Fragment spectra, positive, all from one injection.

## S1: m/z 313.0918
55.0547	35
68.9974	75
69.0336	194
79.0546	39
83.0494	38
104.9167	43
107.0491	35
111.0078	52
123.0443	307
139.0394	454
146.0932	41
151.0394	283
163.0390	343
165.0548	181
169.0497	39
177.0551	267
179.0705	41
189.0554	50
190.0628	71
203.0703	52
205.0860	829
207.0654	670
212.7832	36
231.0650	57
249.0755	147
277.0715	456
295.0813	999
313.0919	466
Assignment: Ion formula C14H17O8+; adduct and structure open. Confidence 0.92. Elutes at 331 s.
Peak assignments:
68.9974 C3HO2+
69.0336 C4H5O+
111.0078 C5H3O3+
123.0443 C7H7O2+
139.0394 C7H7O3+
151.0394 C8H7O3+
163.0390 C9H7O3+
165.0548 C9H9O3+
177.0551 C10H9O3+
179.0705 C10H11O3+
189.0554 C11H9O3+
203.0703 C12H11O3+
205.0860 C12H13O3+
207.0654 C11H11O4+
231.0650 C13H11O4+
249.0755 C13H13O5+
277.0715 C14H13O6+
295.0813 C14H15O7+
313.0919 C14H17O8+ precursor

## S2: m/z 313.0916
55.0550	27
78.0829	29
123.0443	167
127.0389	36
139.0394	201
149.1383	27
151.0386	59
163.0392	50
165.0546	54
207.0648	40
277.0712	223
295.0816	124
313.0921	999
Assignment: Ion formula C14H17O8+; adduct and structure open. Confidence 0.92. Elutes at 408 s.
Peak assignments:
55.0550 C4H7+
123.0443 C7H7O2+
127.0389 C6H7O3+
139.0394 C7H7O3+
151.0386 C8H7O3+
163.0392 C9H7O3+
165.0546 C9H9O3+
207.0648 C11H11O4+
277.0712 C14H13O6+
295.0816 C14H15O7+
313.0921 C14H17O8+ precursor

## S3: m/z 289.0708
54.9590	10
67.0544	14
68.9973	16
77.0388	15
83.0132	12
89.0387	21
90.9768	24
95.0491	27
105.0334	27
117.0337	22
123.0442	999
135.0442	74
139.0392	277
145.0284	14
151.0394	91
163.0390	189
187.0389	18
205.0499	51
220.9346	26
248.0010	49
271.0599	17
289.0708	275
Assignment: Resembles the [M+H]+ spectrum of 3`,4,4`,5,7-Pentahydroxyflavan (Oc1cc(O)c2c(c1)OC(c1ccc(O)c(O)c1)CC2O, m/z 291.0863); the precursor differs by -H2. 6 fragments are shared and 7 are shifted. Ion C15H13O6+, neutral C15H12O6. The formula is firmer than the structure. Elutes at 477 s.
Peak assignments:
67.0544 C5H7+
68.9973 C3HO2+
77.0388 C6H5+
83.0132 C4H3O2+
89.0387 C7H5+
95.0491 C6H7O+
117.0337 C8H5O+
123.0442 C7H7O2+
135.0442 C8H7O2+
139.0392 C7H7O3+
145.0284 C9H5O2+
151.0394 C8H7O3+
163.0390 C9H7O3+
187.0389 C11H7O3+
205.0499 C11H9O4+
289.0708 C15H13O6+ precursor

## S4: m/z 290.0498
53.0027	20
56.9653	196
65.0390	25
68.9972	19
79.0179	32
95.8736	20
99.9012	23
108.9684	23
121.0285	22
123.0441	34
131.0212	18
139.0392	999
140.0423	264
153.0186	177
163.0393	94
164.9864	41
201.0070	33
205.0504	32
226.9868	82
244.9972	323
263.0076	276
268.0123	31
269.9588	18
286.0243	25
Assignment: Unknown. Elutes at 479 s.

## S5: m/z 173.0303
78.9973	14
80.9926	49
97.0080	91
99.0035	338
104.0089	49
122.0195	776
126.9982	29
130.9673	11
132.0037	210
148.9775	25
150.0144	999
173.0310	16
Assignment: Unassigned. Elutes at 691 s.

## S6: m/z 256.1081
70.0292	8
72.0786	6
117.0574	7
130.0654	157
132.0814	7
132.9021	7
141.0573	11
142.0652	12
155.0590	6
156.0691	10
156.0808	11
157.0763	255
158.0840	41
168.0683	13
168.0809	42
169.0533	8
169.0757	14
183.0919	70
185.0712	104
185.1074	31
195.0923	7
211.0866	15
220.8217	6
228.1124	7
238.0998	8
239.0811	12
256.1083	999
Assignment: Ion formula C14H14N3O2+; adduct and structure open. Confidence 1.00. Elutes at 979 s.
Peak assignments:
130.0654 C9H8N+
142.0652 C10H8N+
156.0808 C11H10N+
157.0763 C10H9N2+
158.0840 C10H10N2+•
168.0809 C12H10N+
169.0757 C11H9N2+
183.0919 C12H11N2+
185.0712 C11H9N2O+
185.1074 C12H13N2+
211.0866 C13H11N2O+
239.0811 C14H11N2O2+
256.1083 C14H14N3O2+ precursor

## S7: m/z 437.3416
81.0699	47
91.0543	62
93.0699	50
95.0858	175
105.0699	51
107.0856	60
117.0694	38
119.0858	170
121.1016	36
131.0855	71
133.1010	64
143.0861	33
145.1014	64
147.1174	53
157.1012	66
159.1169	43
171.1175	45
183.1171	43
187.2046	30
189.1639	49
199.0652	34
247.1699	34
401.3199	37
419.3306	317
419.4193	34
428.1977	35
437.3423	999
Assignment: Ion formula C30H45O2+; adduct and structure open. Confidence 1.00. Elutes at 1008 s.
Peak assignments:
81.0699 C6H9+
91.0543 C7H7+
93.0699 C7H9+
95.0858 C7H11+
105.0699 C8H9+
107.0856 C8H11+
117.0694 C9H9+
119.0858 C9H11+
121.1016 C9H13+
131.0855 C10H11+
133.1010 C10H13+
143.0861 C11H11+
145.1014 C11H13+
147.1174 C11H15+
157.1012 C12H13+
159.1169 C12H15+
171.1175 C13H15+
183.1171 C14H15+
189.1639 C14H21+
247.1699 C16H23O2+
401.3199 C30H41+
419.3306 C30H43O+
437.3423 C30H45O2+ precursor

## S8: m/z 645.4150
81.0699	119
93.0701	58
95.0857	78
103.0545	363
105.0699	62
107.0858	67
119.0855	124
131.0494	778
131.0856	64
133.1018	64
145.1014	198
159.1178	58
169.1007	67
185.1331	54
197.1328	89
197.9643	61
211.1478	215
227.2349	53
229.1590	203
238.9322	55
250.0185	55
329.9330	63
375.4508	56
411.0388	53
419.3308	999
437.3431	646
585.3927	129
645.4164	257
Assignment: Ion formula C41H57O6+; adduct and structure open. Confidence 0.98. Elutes at 1014 s.
Peak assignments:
81.0699 C6H9+
93.0701 C7H9+
95.0857 C7H11+
103.0545 C8H7+
105.0699 C8H9+
107.0858 C8H11+
119.0855 C9H11+
131.0494 C9H7O+
131.0856 C10H11+
133.1018 C10H13+
145.1014 C11H13+
159.1178 C12H15+
169.1007 C13H13+
185.1331 C14H17+
197.1328 C15H17+
211.1478 C16H19+
229.1590 C16H21O+
419.3308 C30H43O+
437.3431 C30H45O2+
645.4164 C41H57O6+ precursor

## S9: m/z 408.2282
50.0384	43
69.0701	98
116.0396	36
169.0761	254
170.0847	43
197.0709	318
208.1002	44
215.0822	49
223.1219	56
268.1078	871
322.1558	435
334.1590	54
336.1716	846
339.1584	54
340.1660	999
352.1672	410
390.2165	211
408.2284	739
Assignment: C24H30N3O3+; most likely C24H29N3O3 as [M+H]+. No structure assigned. Confidence 0.96. Elutes at 1030 s.
Peak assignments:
69.0701 C5H9+
169.0761 C11H9N2+
197.0709 C12H9N2O+
215.0822 C12H11N2O2+
268.1078 C15H14N3O2+
322.1558 C19H20N3O2+
336.1716 C20H22N3O2+
340.1660 C19H22N3O3+
352.1672 C20H22N3O3+
408.2284 C24H30N3O3+ precursor

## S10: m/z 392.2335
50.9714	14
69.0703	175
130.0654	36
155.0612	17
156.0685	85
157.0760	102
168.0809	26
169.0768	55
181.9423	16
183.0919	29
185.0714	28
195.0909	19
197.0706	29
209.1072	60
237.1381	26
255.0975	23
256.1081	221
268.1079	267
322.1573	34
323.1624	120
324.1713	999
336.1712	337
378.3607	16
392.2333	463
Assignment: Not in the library, but it fragments like neoechinulin A (C=CC(C)(C)c1[nH]c2ccccc2c1C=C1NC(=O)C(C)NC1=O) offset by +68.0626 = +C5H8. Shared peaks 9, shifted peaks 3. Formula C24H29N3O2, [M+H]+. Treat the relationship as a lead only. Elutes at 1043 s.
Peak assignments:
69.0703 C5H9+
130.0654 C9H8N+
157.0760 C10H9N2+
169.0768 C11H9N2+
183.0919 C12H11N2+
185.0714 C11H9N2O+
197.0706 C12H9N2O+
237.1381 C16H17N2+
256.1081 C14H14N3O2+
268.1079 C15H14N3O2+
324.1713 C19H22N3O2+
336.1712 C20H22N3O2+
392.2333 C24H30N3O2+ precursor

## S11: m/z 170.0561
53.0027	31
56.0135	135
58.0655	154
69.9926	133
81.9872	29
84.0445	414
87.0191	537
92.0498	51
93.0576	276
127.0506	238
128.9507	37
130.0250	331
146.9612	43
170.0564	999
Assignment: Ion formula C6H8N3O3+; adduct and structure open. Confidence 1.00. Elutes at 1058 s.
Peak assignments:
53.0027 C3HO+
56.0135 C2H2NO+
58.0655 C3H8N+
69.9926 C2NO2+
84.0445 C4H6NO+
87.0191 C2H3N2O2+
127.0506 C5H7N2O2+
130.0250 C3H4N3O3+
170.0564 C6H8N3O3+ precursor

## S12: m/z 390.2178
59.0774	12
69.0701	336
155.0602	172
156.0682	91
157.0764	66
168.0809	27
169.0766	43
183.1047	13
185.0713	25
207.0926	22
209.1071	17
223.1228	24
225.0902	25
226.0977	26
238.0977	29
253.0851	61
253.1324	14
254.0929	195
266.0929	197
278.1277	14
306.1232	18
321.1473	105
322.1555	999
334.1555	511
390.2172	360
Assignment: C24H28N3O2+; most likely C24H27N3O2 as [M+H]+. No structure assigned. Confidence 0.98. Elutes at 1060 s.
Peak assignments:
69.0701 C5H9+
155.0602 C10H7N2+
157.0764 C10H9N2+
169.0766 C11H9N2+
254.0929 C14H12N3O2+
266.0929 C15H12N3O2+
321.1473 C19H19N3O2+•
322.1555 C19H20N3O2+
334.1555 C20H20N3O2+
390.2172 C24H28N3O2+ precursor
Possible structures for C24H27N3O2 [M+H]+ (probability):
C=CC(C)(C)c1[nH]c2c(CC=C(C)C)cccc2c1C=c1nc(O)c(=C)[nH]c1=O 0.11
C=CC(C)(C)c1[nH]c2ccc(CC=C(C)C)cc2c1C=c1nc(O)c(=C)[nH]c1=O 0.05
none of these 0.84

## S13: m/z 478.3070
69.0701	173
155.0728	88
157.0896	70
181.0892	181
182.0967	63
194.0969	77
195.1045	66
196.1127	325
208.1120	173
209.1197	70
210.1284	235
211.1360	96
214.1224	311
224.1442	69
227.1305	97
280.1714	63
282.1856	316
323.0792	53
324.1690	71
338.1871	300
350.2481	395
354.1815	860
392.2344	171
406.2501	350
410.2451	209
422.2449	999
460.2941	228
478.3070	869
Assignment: C29H40N3O3+; most likely C29H39N3O3 as [M+H]+. No structure assigned. Confidence 0.97. Elutes at 1075 s.
Peak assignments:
69.0701 C5H9+
181.0892 C13H11N+•
182.0967 C13H12N+
194.0969 C14H12N+
196.1127 C14H14N+
208.1120 C15H14N+
210.1284 C15H16N+
214.1224 C14H16NO+
224.1442 C16H18N+
282.1856 C19H24NO+
338.1871 C20H24N3O2+
350.2481 C24H32NO+
354.1815 C20H24N3O3+
392.2344 C24H30N3O2+
406.2501 C25H32N3O2+
410.2451 C24H32N3O3+
422.2449 C25H32N3O3+
478.3070 C29H40N3O3+ precursor

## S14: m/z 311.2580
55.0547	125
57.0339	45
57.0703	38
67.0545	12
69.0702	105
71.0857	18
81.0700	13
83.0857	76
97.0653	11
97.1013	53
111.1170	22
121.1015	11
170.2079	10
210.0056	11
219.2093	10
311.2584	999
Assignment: Ion formula C19H35O3+; adduct and structure open. Confidence 1.00. Elutes at 1082 s.
Peak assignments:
55.0547 C4H7+
57.0339 C3H5O+
57.0703 C4H9+
67.0545 C5H7+
69.0702 C5H9+
71.0857 C5H11+
81.0700 C6H9+
83.0857 C6H11+
97.0653 C6H9O+
97.1013 C7H13+
111.1170 C8H15+
121.1015 C9H13+
311.2584 C19H35O3+ precursor

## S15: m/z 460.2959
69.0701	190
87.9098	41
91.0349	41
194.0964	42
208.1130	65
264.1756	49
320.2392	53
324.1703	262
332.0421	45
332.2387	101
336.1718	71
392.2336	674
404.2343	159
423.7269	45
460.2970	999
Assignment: C29H38N3O2+; most likely C29H37N3O2 as [M+H]+. No structure assigned. Confidence 0.97. Elutes at 1085 s.
Peak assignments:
69.0701 C5H9+
194.0964 C14H12N+
208.1130 C15H14N+
264.1756 C19H22N+
324.1703 C19H22N3O2+
332.2387 C24H30N+
336.1718 C20H22N3O2+
392.2336 C24H30N3O2+
404.2343 C25H30N3O2+
460.2970 C29H38N3O2+ precursor
Possible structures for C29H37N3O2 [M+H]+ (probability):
C=CC(C)(C)c1[nH]c2c(C=CC(=C)C)cc(CC=C(C)C)cc2c1CC1N=C(O)C(C)N=C1O (in silico) 0.07
C=CC(C)(C)c1[nH]c2c(C=CC(=C)C)c(CC=C(C)C)ccc2c1CC1NC(=O)C(C)NC1=O (in silico) 0.05
C=CC(C)(C)c1[nH]c2ccc(C=CC(=C)C)c(CC=C(C)C)c2c1CC1NC(=O)C(C)NC1=O (in silico) 0.03
none of these 0.85

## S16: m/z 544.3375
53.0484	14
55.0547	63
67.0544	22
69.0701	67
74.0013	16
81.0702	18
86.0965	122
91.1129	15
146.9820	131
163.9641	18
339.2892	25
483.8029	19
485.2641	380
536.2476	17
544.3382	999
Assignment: C26H52NNaO7P+; most likely C26H52NO7P as [M+Na]+. No structure assigned. Class: Glycerophospholipids. Confidence 0.98. Elutes at 1096 s.
Peak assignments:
55.0547 C4H7+
67.0544 C5H7+
69.0701 C5H9+
81.0702 C6H9+
86.0965 C5H12N+
146.9820 C2H5NaO4P+
339.2892 C21H39O3+
485.2641 C23H43NaO7P+
544.3382 C26H52NNaO7P+ precursor

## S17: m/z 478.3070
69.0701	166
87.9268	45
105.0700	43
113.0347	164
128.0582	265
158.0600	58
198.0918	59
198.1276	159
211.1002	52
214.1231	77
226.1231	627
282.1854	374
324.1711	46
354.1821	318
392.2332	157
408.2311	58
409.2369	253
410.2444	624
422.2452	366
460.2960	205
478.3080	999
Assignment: C29H40N3O3+; most likely C29H39N3O3 as [M+H]+. No structure assigned. Confidence 0.97. Elutes at 1113 s.
Peak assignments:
69.0701 C5H9+
105.0700 C8H9+
113.0347 C4H5N2O2+
158.0600 C10H8NO+
198.0918 C13H12NO+
198.1276 C14H16N+
214.1231 C14H16NO+
226.1231 C15H16NO+
282.1854 C19H24NO+
324.1711 C19H22N3O2+
354.1821 C20H24N3O3+
392.2332 C24H30N3O2+
409.2369 C24H31N3O3+•
410.2444 C24H32N3O3+
422.2452 C25H32N3O3+
460.2960 C29H38N3O2+
478.3080 C29H40N3O3+ precursor

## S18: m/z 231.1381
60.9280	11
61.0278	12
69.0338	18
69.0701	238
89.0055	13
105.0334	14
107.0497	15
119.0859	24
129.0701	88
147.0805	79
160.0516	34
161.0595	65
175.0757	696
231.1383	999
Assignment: Ion formula C15H19O2+; adduct and structure open. Confidence 1.00. Elutes at 1118 s.
Peak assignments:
69.0701 C5H9+
129.0701 C10H9+
147.0805 C10H11O+
161.0595 C10H9O2+
175.0757 C11H11O2+
231.1383 C15H19O2+ precursor

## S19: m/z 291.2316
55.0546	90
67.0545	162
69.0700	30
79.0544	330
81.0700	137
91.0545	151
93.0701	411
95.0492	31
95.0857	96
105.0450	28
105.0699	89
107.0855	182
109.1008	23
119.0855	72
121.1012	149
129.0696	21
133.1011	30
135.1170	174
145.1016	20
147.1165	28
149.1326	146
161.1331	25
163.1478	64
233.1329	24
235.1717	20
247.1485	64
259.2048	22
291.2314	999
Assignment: Ion formula C19H31O2+; adduct and structure open. Class: Fatty Acyls. Confidence 1.00. Elutes at 1122 s.
Peak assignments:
55.0546 C4H7+
67.0545 C5H7+
69.0700 C5H9+
79.0544 C6H7+
81.0700 C6H9+
91.0545 C7H7+
93.0701 C7H9+
95.0492 C6H7O+
95.0857 C7H11+
105.0699 C8H9+
107.0855 C8H11+
109.1008 C8H13+
119.0855 C9H11+
121.1012 C9H13+
129.0696 C10H9+
133.1011 C10H13+
135.1170 C10H15+
145.1016 C11H13+
147.1165 C11H15+
149.1326 C11H17+
161.1331 C12H17+
163.1478 C12H19+
291.2314 C19H31O2+ precursor

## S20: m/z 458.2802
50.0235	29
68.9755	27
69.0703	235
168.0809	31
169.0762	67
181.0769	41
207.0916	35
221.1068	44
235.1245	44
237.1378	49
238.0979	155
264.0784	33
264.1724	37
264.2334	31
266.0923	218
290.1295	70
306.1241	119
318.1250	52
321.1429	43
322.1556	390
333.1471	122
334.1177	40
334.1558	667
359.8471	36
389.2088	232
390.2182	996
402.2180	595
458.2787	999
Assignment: C29H36N3O2+; most likely C29H35N3O2 as [M+H]+. No structure assigned. Confidence 0.90. Elutes at 1134 s.
Peak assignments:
69.0703 C5H9+
169.0762 C11H9N2+
181.0769 C12H9N2+
221.1068 C15H13N2+
238.0979 C14H12N3O+
266.0923 C15H12N3O2+
290.1295 C18H16N3O+
306.1241 C18H16N3O2+
318.1250 C19H16N3O2+
322.1556 C19H20N3O2+
333.1471 C20H19N3O2+•
334.1558 C20H20N3O2+
390.2182 C24H28N3O2+
402.2180 C25H28N3O2+
458.2787 C29H36N3O2+ precursor
Possible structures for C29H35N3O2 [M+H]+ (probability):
C=CC(C)(C)c1[nH]c2c(CC=C(C)C)cc(CC=C(C)C)cc2c1C=c1nc(O)c(=C)[nH]c1=O 0.08
C=CC(C)(C)c1[nH]c2ccc(CC=C(C)C)c(CC=C(C)C)c2c1C=c1nc(O)c(=C)[nH]c1=O 0.03
none of these 0.89

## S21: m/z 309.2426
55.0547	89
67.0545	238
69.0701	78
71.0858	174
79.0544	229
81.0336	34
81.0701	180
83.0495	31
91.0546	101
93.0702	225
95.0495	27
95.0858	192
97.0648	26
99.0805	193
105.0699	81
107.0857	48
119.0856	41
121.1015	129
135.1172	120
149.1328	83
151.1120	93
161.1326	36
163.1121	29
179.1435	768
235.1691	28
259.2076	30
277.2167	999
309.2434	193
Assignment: Ion formula C19H33O3+; adduct and structure open. Confidence 1.00. Elutes at 1162 s.
Peak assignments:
55.0547 C4H7+
67.0545 C5H7+
69.0701 C5H9+
71.0858 C5H11+
79.0544 C6H7+
81.0701 C6H9+
91.0546 C7H7+
93.0702 C7H9+
95.0858 C7H11+
99.0805 C6H11O+
105.0699 C8H9+
107.0857 C8H11+
119.0856 C9H11+
121.1015 C9H13+
135.1172 C10H15+
149.1328 C11H17+
151.1120 C10H15O+
179.1435 C12H19O+
277.2167 C18H29O2+
309.2434 C19H33O3+ precursor

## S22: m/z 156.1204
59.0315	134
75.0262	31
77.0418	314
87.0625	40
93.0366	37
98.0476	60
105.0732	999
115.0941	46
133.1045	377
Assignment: No confident match or formula. Elutes at 1228 s.

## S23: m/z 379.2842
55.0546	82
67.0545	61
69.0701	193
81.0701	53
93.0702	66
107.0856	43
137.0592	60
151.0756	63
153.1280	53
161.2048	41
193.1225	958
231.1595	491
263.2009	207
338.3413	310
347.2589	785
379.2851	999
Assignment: Tentative composition C23H39O4+. Confidence 0.59. Elutes at 1282 s.
Peak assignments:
55.0546 C4H7+
67.0545 C5H7+
69.0701 C5H9+
81.0701 C6H9+
93.0702 C7H9+
107.0856 C8H11+
137.0592 C8H9O2+
151.0756 C9H11O2+
153.1280 C10H17O+
193.1225 C12H17O2+
231.1595 C12H23O4+
263.2009 C17H27O2+
347.2589 C22H35O3+
379.2851 C23H39O4+ precursor

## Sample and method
Source: Camellia sinensis
Acquired on: Thermo Q-Exactive Focus
Time: 2 years storage
Treatment: Fuzhuan brick tea
Factory: Shaanxi Gudu Fuzhuan Brick Tea Co. Ltd
Material: dark tea leaves
Project: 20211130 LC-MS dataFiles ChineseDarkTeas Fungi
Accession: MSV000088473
